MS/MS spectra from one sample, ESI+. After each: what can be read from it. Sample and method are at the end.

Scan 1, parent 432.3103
major (above 30% of base peak): 121.0647 [C8H9O+], 156.1746 [C10H22N+]. moderate (5-30%): 71.0858 [C5H11+], 95.0854 [C7H11+], 99.0803 [C6H11O+], 100.1120 [C6H14N+], 105.0698 [C8H9+], 114.1277 [C7H16N+], 138.0911 [C8H12NO+], 216.1956 [C12H26NO2+], 220.1696 [C14H22NO+], 228.1957 [C13H26NO2+], 318.2063 [C19H28NO3+], 332.2217 [C20H30NO3+], 432.3134 [C26H42NO4+ precursor]. minor (below 5%): 67.0544, 69.0703, 79.0546, 81.0700 [C6H9+], 86.0966, 93.0697, 109.1012, 133.0648, 133.1009, 135.0802, 145.0650, 172.1332, 198.1485, 242.2118 [C14H28NO2+], 246.1851 [C16H24NO+], 277.2168, 288.2169, 293.2132, 368.1942, 397.2730, 415.2855.
-> Ion formula C26H42NO4+; adduct and structure open. tR 4.8 min.

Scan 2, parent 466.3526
major (above 30% of base peak): 154.1225 [C9H16NO+], 172.1330 [C9H18NO2+], 466.3531 [C27H48NO5+ precursor]. moderate (5-30%): 109.1011 [C8H13+]. minor (below 5%): 56.0499, 69.0702, 95.0855, 99.0802.
-> Tentative composition C27H48NO5+. tR 4.8 min.

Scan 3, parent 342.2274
major (above 30% of base peak): 57.0339 [C3H5O+], 81.0336 [C5H5O+], 121.1011, 167.1064 [C10H15O2+], 170.1902 [C11H24N+], 200.1643 [C11H22NO2+]. moderate (5-30%): 55.0546 [C4H7+], 67.0546 [C5H7+], 69.0338 [C4H5O+], 79.0544 [C6H7+], 81.0700 [C6H9+], 83.0492 [C5H7O+], 91.0541 [C7H7+], 93.0698 [C7H9+], 95.0491 [C6H7O+], 95.0855 [C7H11+], 97.0285 [C5H5O2+], 97.1012 [C7H13+], 107.0855 [C8H11+], 109.1012 [C8H13+], 121.0649 [C8H9O+], 125.0960 [C8H13O+], 131.0854 [C10H11+], 135.0801 [C9H11O+], 139.0752 [C8H11O2+], 149.0961 [C10H13O+], 151.0752 [C9H11O2+], 182.1536 [C11H20NO+], 185.1173 [C10H17O3+], 189.1118 [C9H17O4+], 189.1274, 200.2006 [C12H26NO+], 217.1221, 235.1328, 289.1793 [C18H25O3+ loss of 2 H2O + NH3], 324.2885.
-> Ion formula C18H32NO5+; adduct and structure open. tR 4.8 min.

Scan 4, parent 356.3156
major (above 30% of base peak): 170.1902 [C11H24N+]. moderate (5-30%): 114.1277 [C7H16N+], 356.3155 [C21H42NO3+ precursor]. minor (below 5%): 184.2059, 242.2113, 324.1821, 341.1861.
-> Tentative composition C21H42NO3+. tR 4.9 min.

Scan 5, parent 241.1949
major (above 30% of base peak): 241.1951 [C18H25+ precursor]. moderate (5-30%): 117.0698 [C9H9+], 129.0698 [C10H9+], 131.0854 [C10H11+], 143.0855 [C11H11+ loss of C7H14], 145.1013 [C11H13+ loss of C7H12], 147.1167 [C11H15+ loss of C7H10], 157.1012 [C12H13+ loss of C6H12], 159.1167 [C12H15+ loss of C6H10], 171.1168 [C13H15+ loss of C5H10], 173.1324 [C13H17+ loss of C5H8], 185.1324 [C14H17+ loss of C4H8], 199.1480 [C15H19+ loss of C3H6]. minor (below 5%): 55.0546 [C4H7+], 57.0703 [C4H9+], 67.0547 [C5H7+], 69.0702 [C5H9+], 71.0856 [C5H11+], 79.0543 [C6H7+], 81.0700 [C6H9+], 83.0855 [C6H11+], 91.0541 [C7H7+], 93.0698 [C7H9+], 95.0856 [C7H11+], 105.0699 [C8H9+], 107.0856 [C8H11+], 109.0759, 109.1012 [C8H13+], 119.0856 [C9H11+], 121.1012, 122.0962, 133.1013 [C10H13+], 161.1326 [C12H17+ loss of C6H8], 187.1482 [C14H19+ loss of C4H6], 206.1902, 213.1634 [C16H21+ loss of C2H4].
-> Ion formula C18H25+; adduct and structure open. tR 4.9 min.

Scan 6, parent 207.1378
major (above 30% of base peak): 79.0543 [C6H7+], 91.0541 [C7H7+], 93.0698 [C7H9+], 147.1166 [C11H15+ loss of C2H4O2], 171.1167 [C13H15+ loss of 2 H2O], 207.1374 [C13H19O2+ precursor]. moderate (5-30%): 67.0545 [C5H7+], 69.0701 [C5H9+], 81.0699 [C6H9+], 95.0491 [C6H7O+], 95.0854 [C7H11+], 105.0698 [C8H9+], 107.0854 [C8H11+], 109.0646 [C7H9O+ loss of C6H10O], 119.0854 [C9H11+ loss of C4H8O2], 129.0697 [C10H9+ loss of C3H10O2], 133.1010 [C10H13+ loss of C3H6O2], 143.0854 [C11H11+ loss of C2H8O2], 145.1010 [C11H13+ loss of C2H6O2], 147.0803 [C10H11O+ loss of C3H8O], 161.0958 [C11H13O+ loss of C2H6O], 161.1323 [C12H17+ loss of CH2O2], 189.1272 [C13H17O+ loss of H2O], 189.1633. minor (below 5%): 55.0547 [C4H7+], 71.0494, 81.0337, 83.0856, 97.0648, 109.1010, 117.0694, 121.0646, 121.1010, 123.0804 [C8H11O+ loss of C5H8O], 131.0857, 189.0911.
-> Ion formula C13H19O2+; adduct and structure open. tR 4.9 min.

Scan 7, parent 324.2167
major (above 30% of base peak): 154.1225 [C9H16NO+], 180.1017 [C10H14NO2+], 208.1330 [C12H18NO2+], 306.2061 [C18H28NO3+ loss of H2O]. moderate (5-30%): 55.0547 [C4H7+], 67.0545 [C5H7+], 71.0858 [C5H11+], 79.0543 [C6H7+], 81.0700 [C6H9+], 83.0856 [C6H11+], 96.0442 [C5H6NO+], 97.1011 [C7H13+], 99.0803 [C6H11O+], 107.0854 [C8H11+], 109.1011 [C8H13+], 125.0960 [C8H13O+], 135.0802 [C9H11O+], 152.1067 [C9H14NO+], 189.1119 [C9H17O4+], 226.1436 [C12H20NO3+ loss of C6H10O], 278.2113 [C17H28NO2+ loss of CH2O2], 288.1949 [C18H26NO2+ loss of 2 H2O], 324.2166 [C18H30NO4+ precursor]. minor (below 5%): 69.0701, 93.0698 [C7H9+], 95.0855, 117.0698, 153.0908, 171.1016, 190.1221, 192.1384 [C12H18NO+], 194.1170, 198.1122, 270.1853.
-> Ion C18H30NO4+, likely [M+H]+ of C18H29NO4; structure open. tR 4.9 min.

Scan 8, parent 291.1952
major (above 30% of base peak): 57.0339, 67.0545 [C5H7+], 79.0544 [C6H7+], 81.0700 [C6H9+], 91.0542 [C7H7+], 93.0698 [C7H9+], 105.0698 [C8H9+], 107.0854 [C8H11+], 109.0648 [C7H9O+], 117.0698 [C9H9+], 119.0854 [C9H11+], 131.0854 [C10H11+], 135.0803 [C9H11O+], 145.1010 [C11H13+], 147.0803 [C10H11O+], 157.1011 [C12H13+], 217.1588, 273.1848 [C18H25O2+ loss of H2O], 291.1952 [C18H27O3+ precursor]. moderate (5-30%): 55.0547 [C4H7+], 69.0702 [C5H9+], 83.0856 [C6H11+], 85.0648, 95.0854 [C7H11+], 97.1011 [C7H13+], 109.1011 [C8H13+], 121.1011, 129.0697 [C10H9+], 133.1010 [C10H13+], 143.0854 [C11H11+], 149.0960 [C10H13O+], 159.1166 [C12H15+], 161.0959 [C11H13O+], 171.1165 [C13H15+], 175.1116, 199.1480.
-> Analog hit: FA 18:2;O3 | [M+H-2H2O]+ | delta -2.0157 | -H2. That gives C18H27O3+. The link is tentative. tR 4.9 min.

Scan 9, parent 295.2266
major (above 30% of base peak): 67.0545 [C5H7+], 81.0700 [C6H9+], 83.0856 [C6H11+], 93.0698 [C7H9+], 95.0854 [C7H11+], 107.0854 [C8H11+], 109.1010 [C8H13+], 121.1010, 135.1166 [C10H15+], 277.2160 [C18H29O2+ loss of H2O], 295.2262 [C18H31O3+ precursor]. moderate (5-30%): 55.0547 [C4H7+], 57.0703 [C4H9+], 69.0701 [C5H9+], 71.0858 [C5H11+], 79.0543 [C6H7+], 85.0649 [C5H9O+], 91.0541 [C7H7+], 97.1011 [C7H13+], 99.0803 [C6H11O+], 105.0698 [C8H9+], 111.0803 [C7H11O+], 119.0854 [C9H11+], 123.1167 [C9H15+], 125.0960 [C8H13O+], 133.1010 [C10H13+], 137.0961 [C9H13O+], 145.1008 [C11H13+], 147.1167 [C11H15+], 149.1324 [C11H17+], 151.1115 [C10H15O+], 161.1324 [C12H17+], 163.1114 [C11H15O+], 175.1478 [C13H19+], 241.1952 [C18H25+ loss of 3 H2O], 259.2054 [C18H27O+ loss of 2 H2O].
-> Ion formula C18H31O3+; adduct and structure open. tR 4.9 min.

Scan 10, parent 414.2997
major (above 30% of base peak): 414.2999 [C26H40NO3+ precursor]. moderate (5-30%): 107.0490 [C7H7O+], 121.0647 [C8H9O+], 294.2425 [C18H32NO2+], 306.2423 [C19H32NO2+]. minor (below 5%): 67.0545, 69.0701, 81.0698, 91.0541, 93.0698 [C7H9+], 95.0853, 100.0754, 100.1118, 103.0542, 105.0696, 109.1011, 118.0861, 121.1012, 126.1276 [C8H16N+], 133.0649 [C9H9O+], 135.1164, 138.1277, 147.0800, 150.1276 [C10H16N+], 152.1430, 178.1586, 242.2117 [C14H28NO2+], 258.1695, 272.2006, 276.2328 [C18H30NO+], 288.2318 [C19H30NO+], 290.2465, 308.2581 [C19H34NO2+].
-> Ion formula C26H40NO3+; adduct and structure open. tR 4.9 min.

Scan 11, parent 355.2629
major (above 30% of base peak): 355.2630 [C24H35O2+ precursor]. moderate (5-30%): 81.0700 [C6H9+], 93.0698 [C7H9+], 95.0854 [C7H11+], 105.0698 [C8H9+], 107.0855 [C8H11+], 119.0855 [C9H11+], 131.0855 [C10H11+], 133.1011 [C10H13+], 145.1010 [C11H13+], 147.1166 [C11H15+], 159.1167 [C12H15+], 161.1324 [C12H17+], 185.1322 [C14H17+], 199.1479 [C15H19+], 213.1637 [C16H21+], 227.1432 [C16H19O+], 227.1790 [C17H23+], 241.1950 [C18H25+], 245.1533 [C16H21O2+], 319.2421 [C24H31+ loss of 2 H2O], 337.2524 [C24H33O+ loss of H2O]. minor (below 5%): 101.0596 [C5H9O2+], 109.1011 [C8H13+], 121.1011, 135.1167 [C10H15+], 157.1012 [C12H13+], 171.1166 [C13H15+], 173.1324 [C13H17+], 183.1165 [C14H15+], 209.1324 [C16H17+], 211.1481 [C16H19+], 254.2027 [C19H26+•], 273.1845 [C18H25O2+ loss of C6H10], 323.1865, 340.1887.
-> Ion formula C24H35O2+; adduct and structure open. tR 5.0 min.

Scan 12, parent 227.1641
major (above 30% of base peak): 71.0494 [C4H7O+]. moderate (5-30%): 67.0545 [C5H7+], 79.0544 [C6H7+], 81.0700 [C6H9+], 93.0699 [C7H9+], 95.0855 [C7H11+], 107.0854 [C8H11+], 133.1011 [C10H13+ loss of C3H10O3], 135.1167 [C10H15+ loss of C3H8O3], 149.1324 [C11H17+ loss of C2H6O3], 159.1167 [C12H15+ loss of CH8O3]. minor (below 5%): 55.0547, 69.0701, 83.0855, 85.0648, 91.0541, 97.0648, 105.0700, 111.0803, 117.0698 [C9H9+], 121.1010, 131.0854 [C10H11+ loss of C3H12O3], 177.1273 [C12H17O+ loss of CH6O2], 195.1372, 209.1524.
-> Ion formula C13H23O3+; adduct and structure open. Class: Fatty Acyls. tR 5.0 min.

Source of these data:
Source given for the study: environmental samples
Mass spectrometer: Q Exactive
Method: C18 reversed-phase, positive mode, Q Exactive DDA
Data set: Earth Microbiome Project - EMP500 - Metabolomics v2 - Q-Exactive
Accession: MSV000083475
